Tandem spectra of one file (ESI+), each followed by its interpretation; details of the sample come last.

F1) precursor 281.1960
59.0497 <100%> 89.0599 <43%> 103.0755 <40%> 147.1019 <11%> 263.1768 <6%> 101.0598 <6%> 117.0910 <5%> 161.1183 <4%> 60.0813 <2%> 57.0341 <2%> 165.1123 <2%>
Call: C13H29O6+; most likely C13H28O6 as [M+H]+. No structure assigned. RT = 2.8 min.
Annotated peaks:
- 59.0497 C3H7O+
- 89.0599 C4H9O2+
- 101.0598 C5H9O2+
- 103.0755 C5H11O2+
- 117.0910 C6H13O2+
- 147.1019 C7H15O3+

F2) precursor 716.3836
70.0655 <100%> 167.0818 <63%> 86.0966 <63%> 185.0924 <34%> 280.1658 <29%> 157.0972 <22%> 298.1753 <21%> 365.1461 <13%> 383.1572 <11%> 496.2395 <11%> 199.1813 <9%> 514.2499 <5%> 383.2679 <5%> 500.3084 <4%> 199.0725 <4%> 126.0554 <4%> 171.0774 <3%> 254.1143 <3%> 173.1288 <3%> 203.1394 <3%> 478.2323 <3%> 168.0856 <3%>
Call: C31H54N7O12+; most likely C31H53N7O12 as [M+H]+. No structure assigned. RT = 2.9 min.
Annotated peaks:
- 70.0655 C4H8N+
- 86.0966 C5H12N+
- 157.0972 C7H13N2O2+
- 167.0818 C8H11N2O2+
- 185.0924 C8H13N2O3+
- 199.1813 C11H23N2O+
- 280.1658 C14H22N3O3+

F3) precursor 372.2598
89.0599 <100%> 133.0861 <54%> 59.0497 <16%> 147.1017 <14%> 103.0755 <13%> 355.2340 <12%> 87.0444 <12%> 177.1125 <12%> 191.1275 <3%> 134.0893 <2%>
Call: C16H38NO8+; most likely C16H34O8 as [M+NH4]+. No structure assigned. RT = 2.8 min.
Annotated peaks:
- 59.0497 C3H7O+
- 87.0444 C4H7O2+
- 89.0599 C4H9O2+
- 103.0755 C5H11O2+
- 133.0861 C6H13O3+
- 147.1017 C7H15O3+
- 177.1125 C8H17O4+
- 355.2340 C16H35O8+
Ranked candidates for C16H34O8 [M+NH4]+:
- COCCOCCOCCOCCOCCOCCOCCOC (8%)
- CC(O)COC(C)COCCOCCOCCOCCOCCO (in silico) (6%)
- OCCCOCCOCCOCCOCCOCCOCCCO (4%)
- other (82%)

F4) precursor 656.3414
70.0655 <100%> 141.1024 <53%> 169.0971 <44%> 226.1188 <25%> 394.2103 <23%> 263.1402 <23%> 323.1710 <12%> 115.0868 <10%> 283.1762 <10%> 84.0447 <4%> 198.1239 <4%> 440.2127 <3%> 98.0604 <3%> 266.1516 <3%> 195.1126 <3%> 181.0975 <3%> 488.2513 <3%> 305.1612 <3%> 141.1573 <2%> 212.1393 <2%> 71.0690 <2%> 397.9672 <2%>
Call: C32H46N7O8+; most likely C32H45N7O8 as [M+H]+. No structure assigned. RT = 2.8 min.
Annotated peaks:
- 70.0655 C4H8N+
- 84.0447 C4H6NO+
- 115.0868 C5H11N2O+
- 141.1024 C7H13N2O+
- 169.0971 C8H13N2O2+
- 226.1188 C10H16N3O3+
- 263.1402 C14H19N2O3+
- 394.2103 C18H28N5O5+
Ranked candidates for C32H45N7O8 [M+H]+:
- CC(N)C(=O)N1CCCC1C(=O)N1CCCC1C(=O)NC(CCC(N)=O)C(=O)N1CCCC1C(=O)NC(Cc1ccccc1)C(=O)O (in silico) (22%)
- other (78%)

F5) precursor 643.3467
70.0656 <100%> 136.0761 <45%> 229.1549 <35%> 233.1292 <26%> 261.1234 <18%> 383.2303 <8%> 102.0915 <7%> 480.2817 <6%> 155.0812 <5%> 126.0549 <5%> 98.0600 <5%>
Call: C32H47N6O8+; most likely C32H46N6O8 as [M+H]+. No structure assigned. RT = 2.9 min.
Annotated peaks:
- 70.0656 C4H8N+
- 98.0600 C5H8NO+
- 102.0915 C5H12NO+
- 126.0549 C6H8NO2+
- 136.0761 C8H10NO+
- 155.0812 C7H11N2O2+
- 229.1549 C11H21N2O3+
- 233.1292 C13H17N2O2+
- 261.1234 C14H17N2O3+
- 383.2303 C18H31N4O5+
- 480.2817 C23H38N5O6+
Ranked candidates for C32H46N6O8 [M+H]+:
- CCC(C)C(NC(=O)C1CCCN1C(=O)CNC(=O)C1CCCN1C(=O)C1CCCN1C(=O)C(N)Cc1ccc(O)cc1)C(=O)O (in silico) (9%)
- CC(C)CC(NC(=O)C1CCCN1C(=O)CNC(=O)C1CCCN1C(=O)C1CCCN1C(=O)C(N)Cc1ccc(O)cc1)C(=O)O (in silico) (7%)
- other (84%)

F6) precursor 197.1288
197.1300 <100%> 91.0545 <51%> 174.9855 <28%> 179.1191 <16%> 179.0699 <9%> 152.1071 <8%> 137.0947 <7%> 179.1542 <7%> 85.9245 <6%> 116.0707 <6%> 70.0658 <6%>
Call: Ion formula C10H17N2O2+; adduct and structure open. RT = 2.7 min.
Annotated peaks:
- 70.0658 C4H8N+
- 91.0545 C7H7+
- 116.0707 C5H10NO2+
- 152.1071 C9H14NO+
- 179.1191 C10H15N2O+
- 197.1300 C10H17N2O2+ precursor

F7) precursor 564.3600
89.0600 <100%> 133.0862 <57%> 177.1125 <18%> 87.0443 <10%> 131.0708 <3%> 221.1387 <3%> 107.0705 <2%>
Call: [M+NH4]+ of dodecaethylene glycol (C24H50O13); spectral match. OCCOCCOCCOCCOCCOCCOCCOCCOCCOCCOCCOCCO. RT = 3.0 min.
Annotated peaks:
- 87.0443 C4H7O2+
- 89.0600 C4H9O2+ (*CCOCCO)
- 131.0708 C6H11O3+
- 133.0862 C6H13O3+ (*CCOCCOCCO)
- 177.1125 C8H17O4+ (*CCOCCOCCOCCO)
- 221.1387 C10H21O5+ (*CCOCCOCCOCCOCCO)

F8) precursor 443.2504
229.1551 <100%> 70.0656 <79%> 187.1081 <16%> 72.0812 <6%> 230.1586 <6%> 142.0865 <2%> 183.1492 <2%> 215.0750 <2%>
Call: C20H35N4O7+; most likely C20H34N4O7 as [M+H]+. No structure assigned. RT = 2.6 min.
Annotated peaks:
- 70.0656 C4H8N+
- 72.0812 C4H10N+
- 187.1081 C8H15N2O3+
- 229.1551 C11H21N2O3+
Ranked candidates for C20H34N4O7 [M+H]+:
- CC(C)CC(NC(=O)C1CCCN1C(=O)C(NC(=O)C(N)CC(=O)O)C(C)C)C(=O)O (in silico) (7%)
- CCC(C)C(NC(=O)C1CCCN1C(=O)C(NC(=O)C(N)CC(=O)O)C(C)C)C(=O)O (in silico) (4%)
- other (89%)

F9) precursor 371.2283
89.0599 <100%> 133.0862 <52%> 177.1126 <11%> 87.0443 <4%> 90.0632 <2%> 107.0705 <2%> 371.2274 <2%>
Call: Best structure, with high confidence: Octaethylene glycol, OCCOCCOCCOCCOCCOCCOCCOCCO (C16H34O9, [M+H]+). RT = 2.5 min.
Annotated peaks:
- 89.0599 C4H9O2+ (*CCOCCO)
- 133.0862 C6H13O3+ (*CCOCCOCCO)
- 177.1126 C8H17O4+ (*CCOCCOCCOCCO)
- 371.2274 C16H35O9+ precursor
Ranked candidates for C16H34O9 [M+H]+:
- Octaethylene glycol, OCCOCCOCCOCCOCCOCCOCCOCCO (92%)
- other (8%)

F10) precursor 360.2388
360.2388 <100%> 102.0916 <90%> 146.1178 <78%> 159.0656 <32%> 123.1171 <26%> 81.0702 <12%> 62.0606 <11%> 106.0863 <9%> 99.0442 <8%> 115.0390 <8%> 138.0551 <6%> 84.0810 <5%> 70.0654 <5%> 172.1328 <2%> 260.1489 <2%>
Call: C18H34NO6+; most likely C18H33NO6 as [M+H]+. No structure assigned. RT = 2.5 min.
Annotated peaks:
- 62.0606 C2H8NO+
- 70.0654 C4H8N+
- 81.0702 C6H9+
- 84.0810 C5H10N+
- 99.0442 C5H7O2+
- 102.0916 C5H12NO+
- 106.0863 C4H12NO2+
- 115.0390 C5H7O3+
- 123.1171 C9H15+
- 138.0551 C7H8NO2+
- 146.1178 C7H16NO2+
- 159.0656 C7H11O4+
- 360.2388 C18H34NO6+ precursor
Ranked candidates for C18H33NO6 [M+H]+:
- COC(=O)CCC(=O)OC1CC(C)(C)N(OCC(C)(C)O)C(C)(C)C1 (4%)
- CC(C)(O)CON1C(C)(C)CC(OC(=O)CCCC(=O)O)CC1(C)C (3%)
- CC1(C)CC(O)CC(C)(C)N1CCOCCOC(=O)CCCC(=O)O (in silico) (3%)
- other (90%)

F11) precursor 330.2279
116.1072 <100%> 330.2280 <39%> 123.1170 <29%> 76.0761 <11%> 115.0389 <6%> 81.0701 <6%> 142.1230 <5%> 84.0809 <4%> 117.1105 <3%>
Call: C17H32NO5+; most likely C17H31NO5 as [M+H]+. No structure assigned. Class: Fatty Acyls. RT = 2.6 min.
Annotated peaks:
- 76.0761 C3H10NO+
- 81.0701 C6H9+
- 84.0809 C5H10N+
- 115.0389 C5H7O3+
- 116.1072 C6H14NO+
- 123.1170 C9H15+
- 142.1230 C8H16NO+
- 330.2280 C17H32NO5+ precursor
Ranked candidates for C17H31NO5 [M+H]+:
- COCCN1C(C)(C)CC(OC(=O)CCCC(=O)O)CC1(C)C (in silico) (9%)
- COCCN1C(C)(C)CC(OC(=O)CCC(=O)OC)CC1(C)C (in silico) (6%)
- other (85%)

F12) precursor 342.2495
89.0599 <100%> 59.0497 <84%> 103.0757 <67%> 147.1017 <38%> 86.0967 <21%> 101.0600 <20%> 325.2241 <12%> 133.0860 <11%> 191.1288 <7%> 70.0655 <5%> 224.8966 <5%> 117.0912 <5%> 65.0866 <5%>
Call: Ion formula C15H36NO7+; adduct and structure open. RT = 2.9 min.
Annotated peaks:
- 59.0497 C3H7O+
- 89.0599 C4H9O2+
- 101.0600 C5H9O2+
- 103.0757 C5H11O2+
- 117.0912 C6H13O2+
- 133.0860 C6H13O3+
- 147.1017 C7H15O3+
- 325.2241 C15H33O7+

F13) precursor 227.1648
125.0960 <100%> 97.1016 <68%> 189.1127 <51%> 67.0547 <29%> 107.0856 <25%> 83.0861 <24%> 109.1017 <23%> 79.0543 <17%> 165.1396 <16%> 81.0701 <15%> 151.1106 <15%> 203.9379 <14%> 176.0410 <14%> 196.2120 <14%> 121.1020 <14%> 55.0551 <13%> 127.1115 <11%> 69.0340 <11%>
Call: Ion formula C13H23O3+; adduct and structure open. RT = 3.0 min.
Annotated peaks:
- 55.0551 C4H7+
- 67.0547 C5H7+
- 69.0340 C4H5O+
- 79.0543 C6H7+
- 81.0701 C6H9+
- 83.0861 C6H11+
- 97.1016 C7H13+
- 107.0856 C8H11+
- 109.1017 C8H13+
- 121.1020 C9H13+
- 125.0960 C8H13O+
- 127.1115 C8H15O+

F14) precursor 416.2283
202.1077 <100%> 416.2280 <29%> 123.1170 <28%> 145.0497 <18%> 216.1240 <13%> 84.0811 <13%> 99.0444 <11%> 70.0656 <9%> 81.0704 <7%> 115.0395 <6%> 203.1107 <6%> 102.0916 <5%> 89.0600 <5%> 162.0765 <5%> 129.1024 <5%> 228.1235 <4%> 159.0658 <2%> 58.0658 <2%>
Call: C20H34NO8+; most likely C20H33NO8 as [M+H]+. No structure assigned. RT = 2.7 min.
Annotated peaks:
- 70.0656 C4H8N+
- 81.0704 C6H9+
- 84.0811 C5H10N+
- 89.0600 C4H9O2+
- 99.0444 C5H7O2+
- 102.0916 C5H12NO+
- 115.0395 C5H7O3+
- 123.1170 C9H15+
- 145.0497 C6H9O4+
- 162.0765 C6H12NO4+
- 202.1077 C9H16NO4+
- 216.1240 C10H18NO4+
- 228.1235 C11H18NO4+
- 416.2280 C20H34NO8+ precursor

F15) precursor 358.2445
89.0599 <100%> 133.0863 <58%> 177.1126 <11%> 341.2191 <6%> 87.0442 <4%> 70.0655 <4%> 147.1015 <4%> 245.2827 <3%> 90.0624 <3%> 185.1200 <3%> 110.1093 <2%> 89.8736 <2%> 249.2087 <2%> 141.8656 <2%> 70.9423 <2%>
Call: C15H36NO8+; most likely C15H32O8 as [M+NH4]+. No structure assigned. RT = 2.6 min.
Annotated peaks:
- 87.0442 C4H7O2+
- 89.0599 C4H9O2+
- 133.0863 C6H13O3+
- 177.1126 C8H17O4+
- 341.2191 C15H33O8+
Ranked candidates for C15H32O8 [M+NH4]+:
- COCCOCCOCCOCCOCCOCCOCCO (30%)
- OCCCOCCOCCOCCOCCOCCOCCO (19%)
- CC(O)COCCOCCOCCOCCOCCOCCO (17%)
- CC(CO)OCCOCCOCCOCCOCCOCCO (in silico) (3%)
- other (31%)

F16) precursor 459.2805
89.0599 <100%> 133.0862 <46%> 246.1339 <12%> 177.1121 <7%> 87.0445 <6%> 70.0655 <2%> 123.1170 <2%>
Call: Best structure, with high confidence: decaethylene glycol, OCCOCCOCCOCCOCCOCCOCCOCCOCCOCCO (C20H42O11, [M+H]+). RT = 2.8 min.
Annotated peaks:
- 87.0445 C4H7O2+
- 89.0599 C4H9O2+ (*CCOCCO)
- 133.0862 C6H13O3+ (*CCOCCOCCO)
- 177.1121 C8H17O4+ (*CCOCCOCCOCCO)
Ranked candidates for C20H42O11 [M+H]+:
- decaethylene glycol, OCCOCCOCCOCCOCCOCCOCCOCCOCCOCCO (90%)
- other (10%)

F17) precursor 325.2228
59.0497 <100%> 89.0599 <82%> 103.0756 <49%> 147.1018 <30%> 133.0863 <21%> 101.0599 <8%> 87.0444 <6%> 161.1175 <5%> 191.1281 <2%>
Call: C15H33O7+; most likely C15H32O7 as [M+H]+. No structure assigned. RT = 2.9 min.
Annotated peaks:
- 59.0497 C3H7O+
- 87.0444 C4H7O2+
- 89.0599 C4H9O2+
- 101.0599 C5H9O2+
- 103.0756 C5H11O2+
- 133.0863 C6H13O3+
- 147.1018 C7H15O3+
- 161.1175 C8H17O3+
Ranked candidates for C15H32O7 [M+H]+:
- OCCCOCCCOCCCOCCOCCOCCO (in silico) (6%)
- CCOCCOCCOCCOCCOCCOCCOC (5%)
- COCCOCCCOCCOCCOCCOCCOC (in silico) (3%)
- other (86%)

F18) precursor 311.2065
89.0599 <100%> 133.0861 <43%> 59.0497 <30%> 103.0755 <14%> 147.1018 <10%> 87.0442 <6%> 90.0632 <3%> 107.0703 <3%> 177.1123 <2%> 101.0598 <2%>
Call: C14H31O7+; most likely C14H30O7 as [M+H]+. No structure assigned. RT = 2.6 min.
Annotated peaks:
- 59.0497 C3H7O+
- 87.0442 C4H7O2+
- 89.0599 C4H9O2+
- 103.0755 C5H11O2+
- 133.0861 C6H13O3+
- 147.1018 C7H15O3+
Ranked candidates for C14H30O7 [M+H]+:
- CC(O)COC(C)COCCOCCOCCOCCO (in silico) (8%)
- CC(CO)OCC(C)OCCOCCOCCOCCO (in silico) (7%)
- CC(O)COCCOCCOCCOCCOCC(C)O (in silico) (3%)
- other (82%)

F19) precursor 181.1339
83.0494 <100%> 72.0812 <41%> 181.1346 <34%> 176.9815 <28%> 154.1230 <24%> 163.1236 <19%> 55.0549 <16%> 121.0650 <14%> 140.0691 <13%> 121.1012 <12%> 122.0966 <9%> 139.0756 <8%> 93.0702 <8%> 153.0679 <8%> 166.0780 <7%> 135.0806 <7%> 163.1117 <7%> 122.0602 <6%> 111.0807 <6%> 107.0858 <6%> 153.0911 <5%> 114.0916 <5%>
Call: Ion formula C10H17N2O+; adduct and structure open. RT = 3.0 min.
Annotated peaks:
- 55.0549 C4H7+
- 72.0812 C4H10N+
- 83.0494 C5H7O+
- 93.0702 C7H9+
- 107.0858 C8H11+
- 111.0807 C7H11O+
- 114.0916 C6H12NO+
- 121.0650 C8H9O+
- 121.1012 C9H13+
- 122.0602 C7H8NO+
- 122.0966 C8H12N+
- 135.0806 C9H11O+
- 154.1230 C9H16NO+
- 163.1236 C10H15N2+
- 181.1346 C10H17N2O+ precursor

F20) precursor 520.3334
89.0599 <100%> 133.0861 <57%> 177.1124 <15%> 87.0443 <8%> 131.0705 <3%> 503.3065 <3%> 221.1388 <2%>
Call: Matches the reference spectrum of undecaethylene glycol. Formula C22H46O12, ion [M+NH4]+, structure OCCOCCOCCOCCOCCOCCOCCOCCOCCOCCOCCO. RT = 2.9 min.
Annotated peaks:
- 87.0443 C4H7O2+
- 89.0599 C4H9O2+ (*CCOCCO)
- 131.0705 C6H11O3+
- 133.0861 C6H13O3+ (*CCOCCOCCO)
- 177.1124 C8H17O4+ (*CCOCCOCCOCCO)
- 221.1388 C10H21O5+ (*CCOCCOCCOCCOCCO)
- 503.3065 C22H47O12+

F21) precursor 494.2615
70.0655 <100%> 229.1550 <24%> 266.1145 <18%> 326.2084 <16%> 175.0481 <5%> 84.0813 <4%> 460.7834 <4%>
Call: C23H36N5O7+; most likely C23H35N5O7 as [M+H]+. No structure assigned. Class: Polypeptides. RT = 2.8 min.
Annotated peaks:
- 70.0655 C4H8N+
- 84.0813 C5H10N+
- 229.1550 C11H21N2O3+
- 266.1145 C12H16N3O4+
- 326.2084 C16H28N3O4+

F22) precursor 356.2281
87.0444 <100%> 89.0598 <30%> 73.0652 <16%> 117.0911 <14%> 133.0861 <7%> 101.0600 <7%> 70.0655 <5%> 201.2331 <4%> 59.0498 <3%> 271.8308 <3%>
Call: C15H34NO8+; most likely C15H30O8 as [M+NH4]+. No structure assigned. RT = 3.0 min.
Annotated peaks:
- 73.0652 C4H9O+
- 87.0444 C4H7O2+
- 89.0598 C4H9O2+
- 101.0600 C5H9O2+
- 117.0911 C6H13O2+
- 133.0861 C6H13O3+

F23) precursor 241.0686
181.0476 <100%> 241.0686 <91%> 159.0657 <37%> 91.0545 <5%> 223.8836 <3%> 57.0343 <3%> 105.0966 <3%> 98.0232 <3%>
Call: Best structure, with high confidence: triacetin, CC(=O)OCC(COC(C)=O)OC(C)=O (C9H14O6, [M+Na]+). Class: Glycerolipids. RT = 3.0 min.
Annotated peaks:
- 91.0545 C7H7+
- 159.0657 C7H11O4+
- 181.0476 C7H10NaO4+
- 241.0686 C9H14NaO6+ precursor
Ranked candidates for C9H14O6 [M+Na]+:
- triacetin, CC(=O)OCC(COC(C)=O)OC(C)=O (93%)
- other (7%)

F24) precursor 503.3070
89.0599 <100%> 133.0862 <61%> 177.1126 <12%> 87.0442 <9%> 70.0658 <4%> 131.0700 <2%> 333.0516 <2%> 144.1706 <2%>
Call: Neutral formula C22H46O12 ([M+H]+); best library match undecaethylene glycol, SMILES OCCOCCOCCOCCOCCOCCOCCOCCOCCOCCOCCO. Stereochemistry is not determined. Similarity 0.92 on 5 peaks. RT = 2.9 min.
Annotated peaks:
- 87.0442 C4H7O2+
- 89.0599 C4H9O2+ (*CCOCCO)
- 131.0700 C6H11O3+
- 133.0862 C6H13O3+ (*CCOCCOCCO)
- 177.1126 C8H17O4+ (*CCOCCOCCOCCO)

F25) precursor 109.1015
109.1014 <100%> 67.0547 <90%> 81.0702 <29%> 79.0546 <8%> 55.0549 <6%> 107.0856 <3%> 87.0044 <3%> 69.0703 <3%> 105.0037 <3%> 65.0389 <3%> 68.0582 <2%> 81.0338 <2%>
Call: Ion formula C8H13+; adduct and structure open. Possibly formed in the source. RT = 2.7 min.
Annotated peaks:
- 55.0549 C4H7+
- 67.0547 C5H7+
- 79.0546 C6H7+
- 81.0702 C6H9+
- 109.1014 C8H13+ precursor

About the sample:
Organism: Homo sapiens
Mass spectrometer: Q Exactive
Material: saliva
Time: 10:00 h
Extract: 80% methanol
Title: SEED - Saliva Dataset
